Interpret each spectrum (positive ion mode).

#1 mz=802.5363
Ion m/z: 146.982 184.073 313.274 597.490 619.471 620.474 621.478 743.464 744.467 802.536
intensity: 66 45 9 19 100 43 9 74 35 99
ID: [M+Na]+ of PC 36:5, C44H78NO8P. Confidence 0.97. tR 13.0 min.
Peak assignments: m/z 802.536 C44H78NNaO8P+ (precursor) | m/z 743.464 C41H69NaO8P+ (C3H9N lost) | m/z 597.490 C39H65O4+ | m/z 313.274 C19H37O3+ | m/z 146.982 C2H5NaO4P+

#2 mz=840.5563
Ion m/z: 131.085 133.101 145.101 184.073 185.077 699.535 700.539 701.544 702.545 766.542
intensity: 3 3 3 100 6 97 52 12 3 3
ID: The ion is C49H79NO8P+. Likely class: Glycerophospholipids. Confidence 0.99. tR 10.7 min.
Peak assignments: m/z 699.535 C47H71O4+

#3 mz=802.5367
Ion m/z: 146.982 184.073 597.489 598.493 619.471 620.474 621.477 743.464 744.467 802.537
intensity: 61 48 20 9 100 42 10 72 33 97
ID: [M+Na]+ of PC 36:5, C44H78NO8P. Confidence 0.97. tR 13.2 min.
Peak assignments: m/z 802.537 C44H78NNaO8P+ (precursor) | m/z 743.464 C41H69NaO8P+ (C3H9N lost) | m/z 597.489 C39H65O4+ | m/z 146.982 C2H5NaO4P+

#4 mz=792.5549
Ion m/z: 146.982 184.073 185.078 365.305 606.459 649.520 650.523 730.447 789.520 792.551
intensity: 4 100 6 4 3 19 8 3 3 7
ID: Best ion formula, uncertain: C45H79NO8P+. tR 10.9 min.
Peak assignments: m/z 792.551 C45H79NO8P+ (precursor) | m/z 649.520 C43H69O4+

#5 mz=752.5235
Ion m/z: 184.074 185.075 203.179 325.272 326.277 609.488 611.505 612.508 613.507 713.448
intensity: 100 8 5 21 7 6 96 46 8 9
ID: The ion is C42H75NO8P+. Likely class: Glycerophospholipids. Confidence 0.98. tR 10.9 min.
Peak assignments: m/z 611.505 C40H67O4+ | m/z 203.179 C15H23+

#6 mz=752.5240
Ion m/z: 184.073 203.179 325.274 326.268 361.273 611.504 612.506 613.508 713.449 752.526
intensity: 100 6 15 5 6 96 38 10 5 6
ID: The ion is C42H75NO8P+. Likely class: Glycerophospholipids. Confidence 0.98. tR 10.9 min.
Peak assignments: m/z 752.526 C42H75NO8P+ (precursor) | m/z 611.504 C40H67O4+ | m/z 361.273 C23H37O3+ | m/z 325.274 C20H37O3+ | m/z 203.179 C15H23+

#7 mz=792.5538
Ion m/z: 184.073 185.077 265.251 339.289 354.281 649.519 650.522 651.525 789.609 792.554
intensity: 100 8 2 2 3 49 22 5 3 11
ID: The ion is C45H79NO8P+. Likely class: Glycerophospholipids. Confidence 0.96. tR 11.8 min.

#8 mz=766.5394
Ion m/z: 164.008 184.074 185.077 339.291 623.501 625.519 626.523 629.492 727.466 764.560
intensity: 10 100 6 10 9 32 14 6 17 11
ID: The ion is C43H77NO8P+. Likely class: Glycerophospholipids. Confidence 0.98. tR 12.9 min.
Peak assignments: m/z 629.492 C36H70O6P+ | m/z 625.519 C41H69O4+ | m/z 623.501 C34H72O7P+

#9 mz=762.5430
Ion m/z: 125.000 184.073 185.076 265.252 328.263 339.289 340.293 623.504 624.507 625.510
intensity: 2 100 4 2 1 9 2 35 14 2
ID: Lipid: PC O-36:7 (C44H76NO7P, [M+H]+). Sum composition; the individual chains are not resolved. tR 10.7 min.
Peak assignments: m/z 623.504 C41H67O4+ | m/z 339.289 C21H39O3+

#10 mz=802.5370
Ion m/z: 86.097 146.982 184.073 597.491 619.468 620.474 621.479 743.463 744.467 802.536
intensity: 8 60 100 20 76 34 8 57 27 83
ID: The ion is C44H78NNaO8P+. Likely class: Glycerophospholipids. Confidence 0.94. tR 12.7 min.
Peak assignments: m/z 802.536 C44H78NNaO8P+ (precursor) | m/z 743.463 C41H69NaO8P+ (C3H9N lost) | m/z 597.491 C42H63NO+• | m/z 146.982 C2H5NaO4P+ | m/z 86.097 C5H12N+

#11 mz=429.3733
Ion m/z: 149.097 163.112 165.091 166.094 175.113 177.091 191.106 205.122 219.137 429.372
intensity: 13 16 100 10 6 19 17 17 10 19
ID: The ion is C29H49O2+. Likely class: Prenol lipids. Confidence 0.96. tR 10.7 min.
Peak assignments: m/z 429.372 C29H49O2+ (precursor) | m/z 219.137 C14H19O2+ | m/z 205.122 C13H17O2+ | m/z 177.091 C11H13O2+ | m/z 175.113 C12H15O+ | m/z 165.091 C10H13O2+ | m/z 163.112 C11H15O+ | m/z 149.097 C10H13O+

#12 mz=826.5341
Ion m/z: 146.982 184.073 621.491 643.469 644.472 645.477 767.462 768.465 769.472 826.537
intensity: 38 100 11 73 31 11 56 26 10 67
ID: The ion is C46H78NNaO8P+. Likely class: Glycerophospholipids. This ion alone may not settle the call. Confidence 0.91. tR 12.1 min.
Peak assignments: m/z 767.462 C43H69NaO8P+ (C3H9N lost) | m/z 146.982 C2H5NaO4P+

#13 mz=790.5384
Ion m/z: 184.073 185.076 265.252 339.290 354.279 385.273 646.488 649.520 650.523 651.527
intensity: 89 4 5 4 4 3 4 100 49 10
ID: The ion is C45H77NO8P+. Likely class: Glycerophospholipids. Confidence 1.00. tR 11.2 min.
Peak assignments: m/z 649.520 C43H69O4+ | m/z 339.290 C21H39O3+ | m/z 265.252 C18H33O+

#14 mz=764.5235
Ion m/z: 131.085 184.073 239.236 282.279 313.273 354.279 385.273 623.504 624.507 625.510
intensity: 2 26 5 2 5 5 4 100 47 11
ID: The ion is C43H75NO8P+. Likely class: Glycerophospholipids. Confidence 0.99. tR 11.1 min.
Peak assignments: m/z 623.504 C41H67O4+ | m/z 354.279 C24H36NO+ | m/z 313.273 C19H37O3+ | m/z 239.236 C16H31O+

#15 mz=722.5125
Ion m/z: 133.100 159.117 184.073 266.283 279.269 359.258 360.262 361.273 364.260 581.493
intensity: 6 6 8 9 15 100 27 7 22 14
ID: The ion is C41H73NO7P+. Likely class: Glycerophospholipids. Confidence 1.00. tR 11.1 min.
Peak assignments: m/z 581.493 C39H65O3+ | m/z 364.260 C18H39NO4P+ | m/z 359.258 C23H35O3+ | m/z 279.269 C19H35O+ | m/z 159.117 C12H15+

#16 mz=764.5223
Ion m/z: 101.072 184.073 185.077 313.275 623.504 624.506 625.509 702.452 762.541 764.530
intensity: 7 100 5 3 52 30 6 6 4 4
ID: The ion is C43H75NO8P+. Likely class: Glycerophospholipids. Confidence 0.99. tR 11.9 min.
Peak assignments: m/z 764.530 C43H75NO8P+ (precursor) | m/z 702.452 C40H65NO7P+ (C3H10O lost) | m/z 623.504 C41H67O4+

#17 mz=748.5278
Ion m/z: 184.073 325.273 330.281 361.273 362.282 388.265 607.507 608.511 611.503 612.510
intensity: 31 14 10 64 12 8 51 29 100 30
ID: The ion is C43H75NO7P+. Likely class: Glycerophospholipids. Confidence 0.91. tR 11.1 min.
Peak assignments: m/z 612.510 C36H71NO4P+ | m/z 388.265 C27H34NO+ | m/z 362.282 C19H41NO3P+ | m/z 361.273 C23H37O3+ | m/z 330.281 C22H36NO+ | m/z 325.273 C20H37O3+

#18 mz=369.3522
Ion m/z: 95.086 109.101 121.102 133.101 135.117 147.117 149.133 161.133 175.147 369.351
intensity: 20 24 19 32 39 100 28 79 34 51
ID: The ion is C27H45+. Likely class: Steroids and steroid derivatives. Confidence 1.00. tR 11.0 min.
Peak assignments: m/z 369.351 C27H45+ (precursor) | m/z 161.133 C12H17+ | m/z 149.133 C11H17+ | m/z 147.117 C11H15+ | m/z 135.117 C10H15+ | m/z 133.101 C10H13+ | m/z 121.102 C9H13+ | m/z 109.101 C8H13+ | m/z 95.086 C7H11+

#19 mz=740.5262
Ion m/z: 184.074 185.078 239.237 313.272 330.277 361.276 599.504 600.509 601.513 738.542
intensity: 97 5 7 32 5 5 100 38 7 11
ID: The ion is C41H75NO8P+. Likely class: Glycerophospholipids. Confidence 1.00. tR 12.6 min.
Peak assignments: m/z 599.504 C39H67O4+ | m/z 239.237 C16H31O+

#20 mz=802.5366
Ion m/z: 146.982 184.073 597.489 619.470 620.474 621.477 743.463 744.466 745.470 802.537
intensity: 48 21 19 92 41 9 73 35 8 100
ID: Likely formula C44H78NO8P ([M+Na]+, ion C44H78NNaO8P+). Likely class: Glycerophospholipids. Confidence 0.94. tR 13.2 min.
Peak assignments: m/z 802.537 C44H78NNaO8P+ (precursor) | m/z 743.463 C41H69NaO8P+ (C3H9N lost) | m/z 597.489 C39H65O4+ | m/z 146.982 C2H5NaO4P+

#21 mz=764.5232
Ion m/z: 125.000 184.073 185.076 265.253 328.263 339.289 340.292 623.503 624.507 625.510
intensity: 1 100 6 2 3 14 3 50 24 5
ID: The ion is C43H75NO8P+. Likely class: Glycerophospholipids. Confidence 0.99. tR 10.6 min.
Peak assignments: m/z 623.503 C41H67O4+ | m/z 339.289 C21H39O3+

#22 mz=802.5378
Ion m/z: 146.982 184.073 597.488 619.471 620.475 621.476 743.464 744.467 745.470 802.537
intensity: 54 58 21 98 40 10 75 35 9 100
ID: [M+Na]+ of PC 36:5, C44H78NO8P. Confidence 0.97. tR 13.0 min.
Peak assignments: m/z 802.537 C44H78NNaO8P+ (precursor) | m/z 743.464 C41H69NaO8P+ (C3H9N lost) | m/z 146.982 C2H5NaO4P+

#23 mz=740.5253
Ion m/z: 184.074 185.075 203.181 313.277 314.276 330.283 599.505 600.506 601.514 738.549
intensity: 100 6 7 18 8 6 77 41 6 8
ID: The ion is C41H75NO8P+. Likely class: Glycerophospholipids. Confidence 1.00. tR 12.5 min.
Peak assignments: m/z 599.505 C39H67O4+ | m/z 313.277 C22H35N+•

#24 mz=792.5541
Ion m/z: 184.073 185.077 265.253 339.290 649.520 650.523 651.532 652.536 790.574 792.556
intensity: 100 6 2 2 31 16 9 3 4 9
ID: The ion is C45H79NO8P+. Likely class: Glycerophospholipids. Confidence 0.96. tR 13.1 min.

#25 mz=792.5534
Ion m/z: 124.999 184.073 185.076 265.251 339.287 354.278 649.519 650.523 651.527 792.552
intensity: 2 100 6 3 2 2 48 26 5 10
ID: The ion is C45H79NO8P+. Likely class: Glycerophospholipids. Confidence 0.96. tR 11.1 min.

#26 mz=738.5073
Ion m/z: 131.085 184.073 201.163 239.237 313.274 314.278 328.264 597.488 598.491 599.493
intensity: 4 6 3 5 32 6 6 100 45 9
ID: The ion is C41H73NO8P+. Likely class: Glycerophospholipids. Confidence 1.00. tR 10.6 min.
Peak assignments: m/z 597.488 C39H65O4+ | m/z 328.264 C22H34NO+ | m/z 313.274 C19H37O3+ | m/z 239.237 C16H31O+

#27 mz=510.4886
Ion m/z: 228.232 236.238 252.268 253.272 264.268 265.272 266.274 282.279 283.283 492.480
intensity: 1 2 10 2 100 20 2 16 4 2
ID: [M+H]+ of Cer 18:1;O2/14:0, C32H63NO3 (rule-based lipid annotation). Double-bond positions are not determined. tR 10.8 min.
Peak assignments: m/z 282.279 C18H36NO+ | m/z 264.268 C18H34N+ | m/z 252.268 C17H34N+

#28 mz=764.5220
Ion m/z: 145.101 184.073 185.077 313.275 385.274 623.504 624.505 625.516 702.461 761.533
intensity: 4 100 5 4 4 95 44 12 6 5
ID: The ion is C43H75NO8P+. Likely class: Glycerophospholipids. Confidence 0.99. tR 11.7 min.
Peak assignments: m/z 623.504 C41H67O4+ | m/z 385.274 C25H37O3+ | m/z 313.275 C19H37O3+

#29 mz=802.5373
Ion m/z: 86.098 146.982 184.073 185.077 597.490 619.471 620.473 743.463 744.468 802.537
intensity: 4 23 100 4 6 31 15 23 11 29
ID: The ion is C44H78NNaO8P+. Likely class: Glycerophospholipids. Confidence 0.94. tR 12.2 min.
Peak assignments: m/z 802.537 C44H78NNaO8P+ (precursor) | m/z 743.463 C41H69NaO8P+ (C3H9N lost) | m/z 597.490 C39H65O4+ | m/z 146.982 C2H5NaO4P+

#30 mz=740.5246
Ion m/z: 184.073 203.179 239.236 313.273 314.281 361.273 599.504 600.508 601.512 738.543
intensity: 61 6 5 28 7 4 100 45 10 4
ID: The ion is C41H75NO8P+. Likely class: Glycerophospholipids. Confidence 1.00. tR 13.1 min.
Peak assignments: m/z 599.504 C39H67O4+ | m/z 361.273 C23H37O3+ | m/z 313.273 C19H37O3+ | m/z 203.179 C15H23+

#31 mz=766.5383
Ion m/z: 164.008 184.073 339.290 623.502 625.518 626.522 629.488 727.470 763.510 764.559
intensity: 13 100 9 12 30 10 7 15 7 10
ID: The ion is C43H77NO8P+. Likely class: Glycerophospholipids. Confidence 0.98. tR 12.8 min.
Peak assignments: m/z 339.290 C21H39O3+

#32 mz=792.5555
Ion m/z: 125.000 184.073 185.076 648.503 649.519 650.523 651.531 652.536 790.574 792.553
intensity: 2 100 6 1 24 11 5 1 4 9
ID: The ion is C45H79NO8P+. Likely class: Glycerophospholipids. Confidence 0.96. tR 13.1 min.

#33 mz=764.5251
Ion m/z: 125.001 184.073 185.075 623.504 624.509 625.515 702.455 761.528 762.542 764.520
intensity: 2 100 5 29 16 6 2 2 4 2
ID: The ion is C43H75NO8P+. Likely class: Glycerophospholipids. Confidence 0.99. tR 12.0 min.
Peak assignments: m/z 764.520 C43H75NO8P+ (precursor) | m/z 623.504 C41H67O4+

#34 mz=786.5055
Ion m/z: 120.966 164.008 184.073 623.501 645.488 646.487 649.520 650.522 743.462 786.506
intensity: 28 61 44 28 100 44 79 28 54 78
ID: The ion is C43H74NNaO8P+. Likely class: Glycerophospholipids. Confidence 0.98. tR 11.1 min.
Peak assignments: m/z 786.506 C43H74NNaO8P+ (precursor) | m/z 743.462 C41H69NaO8P+ (C2H5N lost) | m/z 164.008 C2H8NNaO4P+

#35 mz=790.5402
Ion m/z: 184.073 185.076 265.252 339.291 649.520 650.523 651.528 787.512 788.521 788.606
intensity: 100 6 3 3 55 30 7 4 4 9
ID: The ion is C45H77NO8P+. Likely class: Glycerophospholipids. Confidence 1.00. tR 11.7 min.
Peak assignments: m/z 649.520 C43H69O4+

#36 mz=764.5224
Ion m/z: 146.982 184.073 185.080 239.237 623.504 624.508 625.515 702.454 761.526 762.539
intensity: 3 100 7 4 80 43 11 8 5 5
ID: The ion is C43H75NO8P+. Likely class: Glycerophospholipids. Confidence 0.99. tR 11.7 min.
Peak assignments: m/z 623.504 C41H67O4+ | m/z 239.237 C16H31O+

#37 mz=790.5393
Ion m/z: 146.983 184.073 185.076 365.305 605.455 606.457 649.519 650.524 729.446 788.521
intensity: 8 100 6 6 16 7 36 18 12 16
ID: The ion is C45H77NO8P+. Likely class: Glycerophospholipids. Confidence 1.00. tR 10.9 min.
Peak assignments: m/z 649.519 C43H69O4+ | m/z 605.455 C33H66O7P+ | m/z 365.305 C23H41O3+

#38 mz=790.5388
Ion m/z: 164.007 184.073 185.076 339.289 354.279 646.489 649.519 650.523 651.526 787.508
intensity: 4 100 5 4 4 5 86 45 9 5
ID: The ion is C45H77NO8P+. Likely class: Glycerophospholipids. Confidence 1.00. tR 11.1 min.
Peak assignments: m/z 649.519 C43H69O4+

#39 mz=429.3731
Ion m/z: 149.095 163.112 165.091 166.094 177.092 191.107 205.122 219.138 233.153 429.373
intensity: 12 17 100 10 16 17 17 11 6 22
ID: The ion is C29H49O2+. Likely class: Prenol lipids. Confidence 0.99. tR 10.7 min.
Peak assignments: m/z 429.373 C29H49O2+ (precursor) | m/z 233.153 C15H21O2+ | m/z 219.138 C14H19O2+ | m/z 205.122 C13H17O2+ | m/z 191.107 C12H15O2+ | m/z 177.092 C11H13O2+ | m/z 165.091 C10H13O2+ | m/z 163.112 C11H15O+

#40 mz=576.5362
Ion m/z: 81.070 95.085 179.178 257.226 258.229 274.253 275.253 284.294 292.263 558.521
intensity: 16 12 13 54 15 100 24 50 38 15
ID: Likely formula C37H69NO3 ([M+H]+, ion C37H70NO3+). Likely class: Sphingolipids. Confidence 0.97. tR 11.5 min.
Peak assignments: m/z 292.263 C19H34NO+ | m/z 284.294 C18H38NO+ | m/z 274.253 C19H32N+ | m/z 257.226 C19H29+ | m/z 81.070 C6H9+

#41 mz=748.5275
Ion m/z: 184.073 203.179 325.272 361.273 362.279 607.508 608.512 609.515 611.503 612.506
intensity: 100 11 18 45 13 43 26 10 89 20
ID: The ion is C43H75NO7P+. Likely class: Glycerophospholipids. Confidence 0.91. tR 11.1 min.
Peak assignments: m/z 361.273 C23H37O3+ | m/z 203.179 C15H23+

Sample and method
Source given for the study: food metagenome
Mass spectrometer: maXis
Preparation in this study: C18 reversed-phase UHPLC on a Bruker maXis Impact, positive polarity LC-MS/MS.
Sample: material: fish; setting: food; method: maXis Impact C18 RP-UHPLC positive mode
Project: GFOP CMI workshop test data
